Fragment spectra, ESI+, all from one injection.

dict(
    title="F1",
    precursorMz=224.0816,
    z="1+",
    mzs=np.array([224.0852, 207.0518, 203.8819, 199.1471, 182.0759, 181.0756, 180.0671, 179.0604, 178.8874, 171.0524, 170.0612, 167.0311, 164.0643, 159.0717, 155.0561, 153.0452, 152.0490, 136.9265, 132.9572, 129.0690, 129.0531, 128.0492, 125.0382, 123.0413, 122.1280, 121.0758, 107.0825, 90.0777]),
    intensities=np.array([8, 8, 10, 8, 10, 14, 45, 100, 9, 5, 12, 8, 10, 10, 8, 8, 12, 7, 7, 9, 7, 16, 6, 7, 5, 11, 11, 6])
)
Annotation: Likely formula C13H9N3O ([M+H]+, ion C13H10N3O+). Estimated probability 0.98. RT 258 s.
Annotated peaks: 128.0492 C9H6N+ (loss of C4H4N2O) | 129.0690 C10H9+ (loss of C3HN3O) | 152.0490 C11H6N+ (loss of C2H4N2O) | 179.0604 C12H7N2+ (loss of CH3NO) | 180.0671 C12H8N2+• | 181.0756 C12H9N2+ (loss of HNCO)
Candidates for C13H9N3O [M+H]+, with the chance of each: phenazine-1-carboxamide, NC(=O)c1cccc2nc3ccccc3nc12, p=0.40 | other, p=0.60

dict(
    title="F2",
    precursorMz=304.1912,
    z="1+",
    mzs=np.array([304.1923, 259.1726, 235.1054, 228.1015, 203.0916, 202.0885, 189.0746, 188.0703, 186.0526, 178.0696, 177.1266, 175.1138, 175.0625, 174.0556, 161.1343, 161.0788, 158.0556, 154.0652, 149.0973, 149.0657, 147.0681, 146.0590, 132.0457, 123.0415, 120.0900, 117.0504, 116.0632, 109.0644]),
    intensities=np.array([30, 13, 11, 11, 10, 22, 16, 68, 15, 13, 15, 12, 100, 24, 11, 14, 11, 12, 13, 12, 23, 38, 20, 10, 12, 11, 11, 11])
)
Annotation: Composition C18H26NO3+; not identified further. Estimated probability 0.97. RT 406 s.
Annotated peaks: 109.0644 C7H9O+ | 146.0590 C9H8NO+ | 147.0681 C9H9NO+• | 154.0652 C11H8N+ | 174.0556 C10H8NO2+ | 175.0625 C10H9NO2+• | 177.1266 C12H17O+ | 188.0703 C11H10NO2+ | 304.1923 C18H26NO3+ (precursor)

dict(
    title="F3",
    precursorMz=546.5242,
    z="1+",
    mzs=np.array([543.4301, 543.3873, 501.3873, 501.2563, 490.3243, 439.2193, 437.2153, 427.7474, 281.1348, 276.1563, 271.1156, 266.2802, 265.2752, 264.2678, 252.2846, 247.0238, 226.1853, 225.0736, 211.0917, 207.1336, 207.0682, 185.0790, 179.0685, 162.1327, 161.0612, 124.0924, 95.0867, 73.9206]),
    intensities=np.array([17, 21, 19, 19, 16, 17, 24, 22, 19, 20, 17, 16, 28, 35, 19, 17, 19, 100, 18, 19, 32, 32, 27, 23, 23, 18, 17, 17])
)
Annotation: Level 3: Cer 18:1;O2/18:1 | C36H69NO3 | [M+H-H2O]+. Double-bond positions are not determined. RT 573 s.
Annotated peaks: 264.2678 C18H34N+

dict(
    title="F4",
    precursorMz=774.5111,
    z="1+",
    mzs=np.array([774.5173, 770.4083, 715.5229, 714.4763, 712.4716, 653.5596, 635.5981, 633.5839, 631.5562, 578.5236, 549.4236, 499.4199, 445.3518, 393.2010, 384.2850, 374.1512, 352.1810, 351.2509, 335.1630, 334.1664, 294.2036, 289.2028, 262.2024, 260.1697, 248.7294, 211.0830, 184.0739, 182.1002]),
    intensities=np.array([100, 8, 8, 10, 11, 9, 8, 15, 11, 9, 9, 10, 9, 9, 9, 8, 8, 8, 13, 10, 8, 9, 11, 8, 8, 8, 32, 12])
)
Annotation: Fragments are those of a phosphatidylcholine. Mass fits PC 36:8, C44H72NO8P, as [M+H]+. RT 633 s.
Annotated peaks: 184.0739 C5H15NO4P+ | 211.0830 C10H13NO4+• | 262.2024 C13H28NO4+ | 334.1664 C18H24NO5+ | 351.2509 C21H35O4+ | 384.2850 C18H43NO5P+ | 393.2010 C18H34O7P+

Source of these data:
Organism or sample type: Pseudomonas aeruginosa
Acquired on: maXis
Strain: PA14
Treatment: bicarbonate
Title: Bicarbonate and Pseudomonas 3D
Repository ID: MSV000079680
